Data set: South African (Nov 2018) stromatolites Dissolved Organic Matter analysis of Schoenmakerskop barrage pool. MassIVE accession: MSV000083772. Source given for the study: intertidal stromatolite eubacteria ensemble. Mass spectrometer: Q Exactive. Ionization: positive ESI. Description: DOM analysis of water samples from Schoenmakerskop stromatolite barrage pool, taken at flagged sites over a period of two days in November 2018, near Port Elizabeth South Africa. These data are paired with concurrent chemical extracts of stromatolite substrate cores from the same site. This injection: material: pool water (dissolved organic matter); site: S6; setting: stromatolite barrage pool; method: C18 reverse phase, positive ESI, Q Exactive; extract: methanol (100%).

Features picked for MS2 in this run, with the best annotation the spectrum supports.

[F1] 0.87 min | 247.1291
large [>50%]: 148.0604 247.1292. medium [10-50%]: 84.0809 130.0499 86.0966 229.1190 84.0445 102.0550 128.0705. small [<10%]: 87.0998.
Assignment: C10H19N2O5+; most likely C10H18N2O5 as [M+H]+. No structure assigned. Class: Carboxylic acids and derivatives.
Fragment ions: 247.1292 C10H19N2O5+ (precursor); 229.1190 C10H17N2O4+ (loss of H2O); 148.0604 C5H10NO4+ (loss of C5H9NO); 130.0499 C5H8NO3+; 128.0705 C6H10NO2+; 102.0550 C4H8NO2+; 86.0966 C5H12N+; 84.0809 C5H10N+; 84.0445 C4H6NO+

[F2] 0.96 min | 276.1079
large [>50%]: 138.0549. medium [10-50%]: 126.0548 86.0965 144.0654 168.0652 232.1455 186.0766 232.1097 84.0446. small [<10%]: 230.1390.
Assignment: The ion is C11H18NO7+.
Fragment ions: 186.0766 C8H12NO4+ (loss of C3H6O3); 168.0652 C8H10NO3+; 144.0654 C6H10NO3+; 138.0549 C7H8NO2+; 126.0548 C6H8NO2+; 86.0965 C5H12N+; 84.0446 C4H6NO+
Candidates, with the chance of each: CC(O)=NC1C2OCC(O2)C(O)C1OC(C)C(=O)O as [M+H]+, p=0.18; N-Acetylmuramic Acid, CC(=O)NC1C(O)OC(CO)C(O)C1OC(C)C(=O)O as [M+H-H2O]+, p=0.16; something else, p=0.66

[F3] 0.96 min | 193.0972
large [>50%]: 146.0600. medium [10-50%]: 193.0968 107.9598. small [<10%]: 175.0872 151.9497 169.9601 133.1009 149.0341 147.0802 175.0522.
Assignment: The ion is C10H13N2O2+.
Fragment ions: 193.0968 C10H13N2O2+ (precursor); 175.0872 C10H11N2O+ (loss of H2O); 146.0600 C9H8NO+ (loss of CH5NO)

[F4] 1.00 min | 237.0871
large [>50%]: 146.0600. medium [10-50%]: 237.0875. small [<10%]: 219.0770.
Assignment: The ion is C11H13N2O4+.
Fragment ions: 237.0875 C11H13N2O4+ (precursor); 146.0600 C9H8NO+ (loss of C2H5NO3)
Candidates for C11H12N2O4 [M+H]+, with the chance of each: 3-(3-hydroxy-2-oxo-2,3-dihydro-1H-indol-3-yl)-alanine, NC(CC1(O)C(=O)Nc2ccccc21)C(=O)O, p=0.34; O=C(O)C(Cc1c[nH]c2ccc(O)cc12)NO, p=0.06; Formylkynurenine, NC(CC(=O)c1ccccc1NC=O)C(=O)O, p=0.04; something else, p=0.56

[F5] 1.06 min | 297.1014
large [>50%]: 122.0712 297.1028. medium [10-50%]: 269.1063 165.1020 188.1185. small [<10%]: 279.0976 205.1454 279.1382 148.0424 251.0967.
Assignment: The ion is C12H17N4O3S+. Class: Diazines.
Fragment ions: 297.1028 C12H17N4O3S+ (precursor); 269.1063 C11H17N4O2S+ (loss of CO); 251.0967 C11H15N4OS+ (loss of CH2O2); 205.1454 C11H17N4+ (loss of CO3S); 188.1185 C11H14N3+; 165.1020 C9H13N2O+; 148.0424 C5H10NO2S+; 122.0712 C6H8N3+

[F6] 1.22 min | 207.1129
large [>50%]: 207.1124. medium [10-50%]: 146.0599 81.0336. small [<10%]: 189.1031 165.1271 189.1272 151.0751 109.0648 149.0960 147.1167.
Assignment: The ion is C11H15N2O2+.
Fragment ions: 207.1124 C11H15N2O2+ (precursor); 189.1031 C11H13N2O+ (loss of H2O); 151.0751 C9H11O2+ (loss of C2H4N2); 149.0960 C10H13O+ (loss of CH2N2O); 146.0599 C9H8NO+ (loss of C2H7NO); 109.0648 C7H9O+ (loss of C4H6N2O); 81.0336 C5H5O+

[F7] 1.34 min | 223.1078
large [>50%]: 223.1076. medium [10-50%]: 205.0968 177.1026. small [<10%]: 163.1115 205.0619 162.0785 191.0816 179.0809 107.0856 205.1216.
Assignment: The ion is C11H15N2O3+.
Fragment ions: 223.1076 C11H15N2O3+ (precursor); 205.0968 C11H13N2O2+ (loss of H2O); 191.0816 C10H11N2O2+ (loss of CH4O); 179.0809 C9H11N2O2+ (loss of C2H4O); 177.1026 C10H13N2O+ (loss of CH2O2); 162.0785 C9H10N2O+•; 107.0856 C8H11+

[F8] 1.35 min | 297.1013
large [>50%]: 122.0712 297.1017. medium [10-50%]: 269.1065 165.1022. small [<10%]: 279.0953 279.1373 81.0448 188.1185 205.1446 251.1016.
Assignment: The ion is C12H17N4O3S+. Class: Diazines.
Fragment ions: 297.1017 C12H17N4O3S+ (precursor); 269.1065 C11H17N4O2S+ (loss of CO); 205.1446 C11H17N4+ (loss of CO3S); 188.1185 C11H14N3+; 165.1022 C9H13N2O+; 122.0712 C6H8N3+; 81.0448 C4H5N2+

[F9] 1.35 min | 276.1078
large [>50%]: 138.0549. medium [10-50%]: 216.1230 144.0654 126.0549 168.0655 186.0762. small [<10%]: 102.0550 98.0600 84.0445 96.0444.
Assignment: The ion is C11H18NO7+. Class: Organooxygen compounds.
Fragment ions: 186.0762 C8H12NO4+ (loss of C3H6O3); 168.0655 C8H10NO3+; 144.0654 C6H10NO3+; 138.0549 C7H8NO2+; 126.0549 C6H8NO2+; 102.0550 C4H8NO2+; 98.0600 C5H8NO+; 96.0444 C5H6NO+; 84.0445 C4H6NO+

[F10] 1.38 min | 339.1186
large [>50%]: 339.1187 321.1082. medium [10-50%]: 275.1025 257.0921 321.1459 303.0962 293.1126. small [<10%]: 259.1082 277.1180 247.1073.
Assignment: C15H19N2O7+; most likely C15H18N2O7 as [M+H]+. No structure assigned.
Fragment ions: 339.1187 C15H19N2O7+ (precursor); 321.1082 C15H17N2O6+ (loss of H2O); 293.1126 C14H17N2O5+ (loss of CH2O2); 277.1180 C14H17N2O4+ (loss of CH2O3); 275.1025 C14H15N2O4+ (loss of CH2O2 + H2O); 259.1082 C14H15N2O3+ (loss of CH4O4); 257.0921 C14H13N2O3+ (loss of CH6O4); 247.1073 C13H15N2O3+ (loss of C2H4O4)

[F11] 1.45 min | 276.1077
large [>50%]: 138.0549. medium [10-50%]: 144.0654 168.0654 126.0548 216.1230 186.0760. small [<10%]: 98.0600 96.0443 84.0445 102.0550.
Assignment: The ion is C11H18NO7+. Class: Organooxygen compounds.
Fragment ions: 186.0760 C8H12NO4+ (loss of C3H6O3); 168.0654 C8H10NO3+; 144.0654 C6H10NO3+; 138.0549 C7H8NO2+; 126.0548 C6H8NO2+; 98.0600 C5H8NO+; 96.0443 C5H6NO+; 84.0445 C4H6NO+

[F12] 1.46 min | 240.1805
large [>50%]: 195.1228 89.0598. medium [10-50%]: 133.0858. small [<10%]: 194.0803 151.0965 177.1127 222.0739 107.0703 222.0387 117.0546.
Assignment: C10H26NO5+; most likely C10H22O5 as [M+NH4]+. No structure assigned. Class: Organooxygen compounds.
Fragment ions: 195.1228 C8H19O5+ (loss of C2H7N); 177.1127 C8H17O4+ (loss of C2H9NO); 151.0965 C6H15O4+ (loss of C4H11NO); 117.0546 C5H9O3+; 107.0703 C4H11O3+; 89.0598 C4H9O2+
Candidates for C10H22O5 [M+NH4]+, with the chance of each: 3,6,9,12-Tetraoxatetradecan-1-ol, CCOCCOCCOCCOCCO, p=0.43; something else, p=0.57

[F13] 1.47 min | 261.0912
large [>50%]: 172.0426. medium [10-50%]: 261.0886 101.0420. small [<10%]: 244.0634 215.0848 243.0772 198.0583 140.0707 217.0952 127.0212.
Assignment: C10H17N2O4S+; most likely C10H16N2O4S as [M+H]+. No structure assigned. Class: Carboxylic acids and derivatives.
Fragment ions: 261.0886 C10H17N2O4S+ (precursor); 244.0634 C10H14NO4S+ (loss of NH3); 215.0848 C9H15N2O2S+ (loss of CH2O2); 172.0426 C7H10NO2S+ (loss of C3H7NO2); 101.0420 C5H9S+

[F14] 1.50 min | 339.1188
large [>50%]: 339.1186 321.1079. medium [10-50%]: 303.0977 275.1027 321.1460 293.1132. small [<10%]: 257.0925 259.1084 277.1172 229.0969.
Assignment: C15H19N2O7+; most likely C15H18N2O7 as [M+H]+. No structure assigned.
Fragment ions: 339.1186 C15H19N2O7+ (precursor); 321.1079 C15H17N2O6+ (loss of H2O); 303.0977 C15H15N2O5+ (loss of 2 H2O); 293.1132 C14H17N2O5+ (loss of CH2O2); 277.1172 C14H17N2O4+ (loss of CH2O3); 275.1027 C14H15N2O4+ (loss of CH2O2 + H2O); 259.1084 C14H15N2O3+ (loss of CH4O4); 257.0925 C14H13N2O3+ (loss of CH6O4); 229.0969 C13H13N2O2+

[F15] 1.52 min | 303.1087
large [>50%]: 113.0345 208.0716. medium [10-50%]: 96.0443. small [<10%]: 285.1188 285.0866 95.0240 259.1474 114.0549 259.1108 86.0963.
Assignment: Ion C14H15N4O4+; neutral C14H14N4O4, RDBE 10; structure open.
Fragment ions: 208.0716 C9H10N3O3+ (loss of C5H5NO); 113.0345 C4H5N2O2+; 96.0443 C5H6NO+

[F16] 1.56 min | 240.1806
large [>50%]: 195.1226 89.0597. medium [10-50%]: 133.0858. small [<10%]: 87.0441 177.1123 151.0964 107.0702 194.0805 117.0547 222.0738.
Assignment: C10H26NO5+; most likely C10H22O5 as [M+NH4]+. No structure assigned. Class: Organooxygen compounds.
Fragment ions: 195.1226 C8H19O5+ (loss of C2H7N); 177.1123 C8H17O4+ (loss of C2H9NO); 151.0964 C6H15O4+ (loss of C4H11NO); 107.0702 C4H11O3+; 89.0597 C4H9O2+; 87.0441 C4H7O2+
Candidates for C10H22O5 [M+NH4]+, with the chance of each: 3,6,9,12-Tetraoxatetradecan-1-ol, CCOCCOCCOCCOCCO, p=0.43; something else, p=0.57

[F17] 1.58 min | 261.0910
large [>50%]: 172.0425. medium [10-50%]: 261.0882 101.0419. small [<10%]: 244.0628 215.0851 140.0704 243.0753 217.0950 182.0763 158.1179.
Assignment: C10H17N2O4S+; most likely C10H16N2O4S as [M+H]+. No structure assigned. Class: Carboxylic acids and derivatives.
Fragment ions: 261.0882 C10H17N2O4S+ (precursor); 244.0628 C10H14NO4S+ (loss of NH3); 215.0851 C9H15N2O2S+ (loss of CH2O2); 172.0425 C7H10NO2S+ (loss of C3H7NO2); 101.0419 C5H9S+

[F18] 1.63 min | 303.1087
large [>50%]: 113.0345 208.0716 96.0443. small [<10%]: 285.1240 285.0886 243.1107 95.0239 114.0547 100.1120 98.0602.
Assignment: Best formula C14H14N4O4 as [M+H]+; not identified further.
Fragment ions: 208.0716 C9H10N3O3+ (loss of C5H5NO); 113.0345 C4H5N2O2+; 96.0443 C5H6NO+

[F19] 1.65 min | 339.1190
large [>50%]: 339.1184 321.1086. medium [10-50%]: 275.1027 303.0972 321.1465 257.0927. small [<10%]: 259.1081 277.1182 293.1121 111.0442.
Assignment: C15H19N2O7+; most likely C15H18N2O7 as [M+H]+. No structure assigned.
Fragment ions: 339.1184 C15H19N2O7+ (precursor); 321.1086 C15H17N2O6+ (loss of H2O); 303.0972 C15H15N2O5+ (loss of 2 H2O); 293.1121 C14H17N2O5+ (loss of CH2O2); 277.1182 C14H17N2O4+ (loss of CH2O3); 275.1027 C14H15N2O4+ (loss of CH2O2 + H2O); 259.1081 C14H15N2O3+ (loss of CH4O4); 257.0927 C14H13N2O3+ (loss of CH6O4); 111.0442 C6H7O2+

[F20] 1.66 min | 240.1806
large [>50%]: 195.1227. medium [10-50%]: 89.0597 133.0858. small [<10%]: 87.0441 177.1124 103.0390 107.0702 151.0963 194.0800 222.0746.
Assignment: C10H26NO5+; most likely C10H22O5 as [M+NH4]+. No structure assigned. Class: Organooxygen compounds.
Fragment ions: 195.1227 C8H19O5+ (loss of C2H7N); 177.1124 C8H17O4+ (loss of C2H9NO); 151.0963 C6H15O4+ (loss of C4H11NO); 107.0702 C4H11O3+; 103.0390 C4H7O3+; 89.0597 C4H9O2+; 87.0441 C4H7O2+
Candidates for C10H22O5 [M+NH4]+, with the chance of each: 3,6,9,12-Tetraoxatetradecan-1-ol, CCOCCOCCOCCOCCO, p=0.43; something else, p=0.57

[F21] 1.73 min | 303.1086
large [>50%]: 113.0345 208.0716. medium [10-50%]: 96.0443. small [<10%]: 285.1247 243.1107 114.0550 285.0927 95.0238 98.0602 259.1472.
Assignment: Level 4: C14H14N4O4 | [M+H]+.
Fragment ions: 208.0716 C9H10N3O3+ (loss of C5H5NO); 114.0550 C5H8NO2+; 113.0345 C4H5N2O2+; 96.0443 C5H6NO+

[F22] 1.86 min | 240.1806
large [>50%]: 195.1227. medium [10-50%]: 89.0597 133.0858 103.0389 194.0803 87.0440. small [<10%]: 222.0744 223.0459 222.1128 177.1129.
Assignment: C10H26NO5+; most likely C10H22O5 as [M+NH4]+. No structure assigned. Class: Organooxygen compounds.
Fragment ions: 195.1227 C8H19O5+ (loss of C2H7N); 177.1129 C8H17O4+ (loss of C2H9NO); 103.0389 C4H7O3+; 89.0597 C4H9O2+; 87.0440 C4H7O2+
Candidates for C10H22O5 [M+NH4]+, with the chance of each: 3,6,9,12-Tetraoxatetradecan-1-ol, CCOCCOCCOCCOCCO, p=0.43; something else, p=0.57

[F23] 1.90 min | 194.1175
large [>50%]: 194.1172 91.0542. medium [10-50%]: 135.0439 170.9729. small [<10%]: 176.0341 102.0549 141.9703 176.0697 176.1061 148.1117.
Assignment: The ion is C11H16NO2+.
Fragment ions: 194.1172 C11H16NO2+ (precursor); 176.1061 C11H14NO+ (loss of H2O); 148.1117 C10H14N+ (loss of CH2O2); 135.0439 C8H7O2+ (loss of C3H9N); 102.0549 C4H8NO2+ (loss of C7H8); 91.0542 C7H7+
Candidates for C11H16NO2 [M]+, with the chance of each: benzyl-(carboxymethyl)-dimethylazanium, C[N+](C)(CC(=O)O)Cc1ccccc1, p=0.06; (4-carboxyphenyl)methyl-trimethylazanium, C[N+](C)(C)Cc1ccc(C(=O)O)cc1, p=0.04; something else, p=0.90

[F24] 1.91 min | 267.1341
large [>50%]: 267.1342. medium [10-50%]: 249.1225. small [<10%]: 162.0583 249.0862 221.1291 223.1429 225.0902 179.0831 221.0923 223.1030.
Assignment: The ion is C13H19N2O4+. Another ion of the same compound would help confirm this.
Fragment ions: 267.1342 C13H19N2O4+ (precursor); 249.1225 C13H17N2O3+ (loss of H2O); 221.1291 C12H17N2O2+ (loss of CH2O2); 221.0923 C11H13N2O3+ (loss of C2H6O)

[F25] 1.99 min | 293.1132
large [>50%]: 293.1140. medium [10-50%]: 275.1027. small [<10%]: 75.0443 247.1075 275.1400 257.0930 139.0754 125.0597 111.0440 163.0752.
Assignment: The ion is C14H17N2O5+.
Fragment ions: 293.1140 C14H17N2O5+ (precursor); 275.1027 C14H15N2O4+ (loss of H2O); 247.1075 C13H15N2O3+ (loss of CH2O2); 163.0752 C10H11O2+; 139.0754 C8H11O2+; 125.0597 C7H9O2+; 111.0440 C6H7O2+; 75.0443 C3H7O2+

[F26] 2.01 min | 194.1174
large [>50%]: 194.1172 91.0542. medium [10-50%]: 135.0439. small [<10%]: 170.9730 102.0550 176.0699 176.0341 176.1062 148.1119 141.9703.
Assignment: The ion is C11H16NO2+.
Fragment ions: 194.1172 C11H16NO2+ (precursor); 176.1062 C11H14NO+ (loss of H2O); 148.1119 C10H14N+ (loss of CH2O2); 135.0439 C8H7O2+ (loss of C3H9N); 102.0550 C4H8NO2+ (loss of C7H8); 91.0542 C7H7+

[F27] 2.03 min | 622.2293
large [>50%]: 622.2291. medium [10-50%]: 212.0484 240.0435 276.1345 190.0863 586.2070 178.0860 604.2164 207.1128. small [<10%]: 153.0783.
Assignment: Ion C30H36F3N3O6P+; neutral C30H35F3N3O6P, RDBE 14; structure open.
Fragment ions: 622.2291 C30H36F3N3O6P+ (precursor); 604.2164 C30H34F3N3O5P+ (loss of H2O); 586.2070 C30H32F3N3O4P+ (loss of 2 H2O); 207.1128 C11H15N2O2+; 190.0863 C11H12NO2+; 178.0860 C10H12NO2+

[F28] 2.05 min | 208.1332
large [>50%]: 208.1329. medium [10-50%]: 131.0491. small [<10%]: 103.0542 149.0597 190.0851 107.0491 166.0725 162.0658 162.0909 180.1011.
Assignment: The ion is C12H18NO2+.
Fragment ions: 208.1329 C12H18NO2+ (precursor); 180.1011 C10H14NO2+ (loss of C2H4); 162.0909 C10H12NO+ (loss of C2H6O); 149.0597 C9H9O2+ (loss of C3H9N); 131.0491 C9H7O+ (loss of C3H11NO); 107.0491 C7H7O+; 103.0542 C8H7+

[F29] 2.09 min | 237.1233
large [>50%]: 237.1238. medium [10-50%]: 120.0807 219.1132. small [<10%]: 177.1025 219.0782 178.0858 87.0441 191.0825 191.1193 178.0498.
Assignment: C12H17N2O3+; most likely C12H16N2O3 as [M+H]+. No structure assigned.
Fragment ions: 237.1238 C12H17N2O3+ (precursor); 219.1132 C12H15N2O2+ (loss of H2O); 178.0858 C10H12NO2+ (loss of C2H5NO); 178.0498 C9H8NO3+ (loss of C3H9N); 177.1025 C10H13N2O+ (loss of C2H4O2); 120.0807 C8H10N+; 87.0441 C4H7O2+

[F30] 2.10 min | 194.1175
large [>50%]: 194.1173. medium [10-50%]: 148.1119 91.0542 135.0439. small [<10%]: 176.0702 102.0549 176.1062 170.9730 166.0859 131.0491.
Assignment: C11H16NO2+; most likely C11H15NO2 as [M+H]+. No structure assigned.
Fragment ions: 194.1173 C11H16NO2+ (precursor); 176.1062 C11H14NO+ (loss of H2O); 166.0859 C9H12NO2+ (loss of C2H4); 148.1119 C10H14N+ (loss of CH2O2); 135.0439 C8H7O2+ (loss of C3H9N); 131.0491 C9H7O+ (loss of C2H9NO); 102.0549 C4H8NO2+ (loss of C7H8); 91.0542 C7H7+

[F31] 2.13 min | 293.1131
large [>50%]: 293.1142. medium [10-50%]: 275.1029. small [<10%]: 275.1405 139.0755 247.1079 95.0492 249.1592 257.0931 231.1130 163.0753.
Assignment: The ion is C14H17N2O5+.
Fragment ions: 293.1142 C14H17N2O5+ (precursor); 275.1029 C14H15N2O4+ (loss of H2O); 247.1079 C13H15N2O3+ (loss of CH2O2); 231.1130 C13H15N2O2+ (loss of CH2O3); 163.0753 C10H11O2+; 139.0755 C8H11O2+; 95.0492 C6H7O+

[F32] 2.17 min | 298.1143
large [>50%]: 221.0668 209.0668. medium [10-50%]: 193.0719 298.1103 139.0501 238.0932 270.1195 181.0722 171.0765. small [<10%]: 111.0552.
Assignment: The ion is C11H16N5O5+.
Fragment ions: 270.1195 C10H16N5O4+ (loss of CO); 238.0932 C9H12N5O3+ (loss of C2H4O2); 221.0668 C9H9N4O3+ (loss of C2H7NO2); 209.0668 C8H9N4O3+ (loss of C3H7NO2); 193.0719 C8H9N4O2+; 181.0722 C7H9N4O2+; 171.0765 C7H11N2O3+; 139.0501 C6H7N2O2+; 111.0552 C5H7N2O+

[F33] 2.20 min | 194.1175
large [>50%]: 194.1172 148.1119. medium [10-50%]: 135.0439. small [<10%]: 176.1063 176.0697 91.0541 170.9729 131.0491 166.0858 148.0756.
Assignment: C11H16NO2+; most likely C11H15NO2 as [M+H]+. No structure assigned. Class: Carboxylic acids and derivatives.
Fragment ions: 194.1172 C11H16NO2+ (precursor); 176.1063 C11H14NO+ (loss of H2O); 166.0858 C9H12NO2+ (loss of C2H4); 148.1119 C10H14N+ (loss of CH2O2); 148.0756 C9H10NO+ (loss of C2H6O); 135.0439 C8H7O2+ (loss of C3H9N); 131.0491 C9H7O+ (loss of C2H9NO); 91.0541 C7H7+
Candidates for C11H15NO2 [M+H]+, with the chance of each: N,N-Dimethyl-phenylalanine, CN(C)C(Cc1ccccc1)C(=O)O, p=0.35; something else, p=0.65

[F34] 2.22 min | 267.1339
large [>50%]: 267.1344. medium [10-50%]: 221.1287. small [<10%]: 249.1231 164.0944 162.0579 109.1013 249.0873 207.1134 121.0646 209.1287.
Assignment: C13H19N2O4+; most likely C13H18N2O4 as [M+H]+. No structure assigned.
Fragment ions: 267.1344 C13H19N2O4+ (precursor); 249.1231 C13H17N2O3+ (loss of H2O); 221.1287 C12H17N2O2+ (loss of CH2O2); 209.1287 C11H17N2O2+ (loss of C2H2O2); 207.1134 C11H15N2O2+ (loss of C2H4O2); 164.0944 C9H12N2O+•; 121.0646 C8H9O+; 109.1013 C8H13+

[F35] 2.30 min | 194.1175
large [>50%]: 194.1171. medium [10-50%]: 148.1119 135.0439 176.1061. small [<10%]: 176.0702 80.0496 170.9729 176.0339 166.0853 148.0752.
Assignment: C11H16NO2+; most likely C11H15NO2 as [M+H]+. No structure assigned.
Fragment ions: 194.1171 C11H16NO2+ (precursor); 176.1061 C11H14NO+ (loss of H2O); 166.0853 C9H12NO2+ (loss of C2H4); 148.1119 C10H14N+ (loss of CH2O2); 148.0752 C9H10NO+ (loss of C2H6O); 135.0439 C8H7O2+ (loss of C3H9N); 80.0496 C5H6N+

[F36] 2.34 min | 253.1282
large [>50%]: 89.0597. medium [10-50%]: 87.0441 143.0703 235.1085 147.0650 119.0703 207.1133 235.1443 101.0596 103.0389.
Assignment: The ion is C10H21O7+.
Fragment ions: 147.0650 C6H11O4+; 143.0703 C7H11O3+; 119.0703 C5H11O3+; 103.0389 C4H7O3+; 101.0596 C5H9O2+; 89.0597 C4H9O2+; 87.0441 C4H7O2+

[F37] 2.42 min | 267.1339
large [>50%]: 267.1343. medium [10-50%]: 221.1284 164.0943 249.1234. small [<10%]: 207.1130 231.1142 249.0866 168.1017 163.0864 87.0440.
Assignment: C13H19N2O4+; most likely C13H18N2O4 as [M+H]+. No structure assigned.
Fragment ions: 267.1343 C13H19N2O4+ (precursor); 249.1234 C13H17N2O3+ (loss of H2O); 221.1284 C12H17N2O2+ (loss of CH2O2); 207.1130 C11H15N2O2+ (loss of C2H4O2); 168.1017 C9H14NO2+ (loss of C4H5NO2); 164.0943 C9H12N2O+•; 163.0864 C9H11N2O+; 87.0440 C4H7O2+

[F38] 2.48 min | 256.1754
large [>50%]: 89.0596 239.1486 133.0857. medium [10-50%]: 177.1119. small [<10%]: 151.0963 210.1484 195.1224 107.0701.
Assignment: pentaethylene glycol, OCCOCCOCCOCCOCCO; C10H22O6, [M+NH4]+. No standard was run. Class: Organooxygen compounds.
Fragment ions: 239.1486 C10H23O6+ (loss of NH3); 195.1224 C8H19O5+ (piece *OCCOCCOCCOCCO); 177.1119 C8H17O4+ (piece *CCOCCOCCOCCO); 151.0963 C6H15O4+ (piece *OCCOCCOCCO); 89.0596 C4H9O2+ (piece *CCOCCO)
Candidates for C10H22O6 [M+NH4]+, with the chance of each: pentaethylene glycol, OCCOCCOCCOCCOCCO, p=0.91; something else, p=0.09
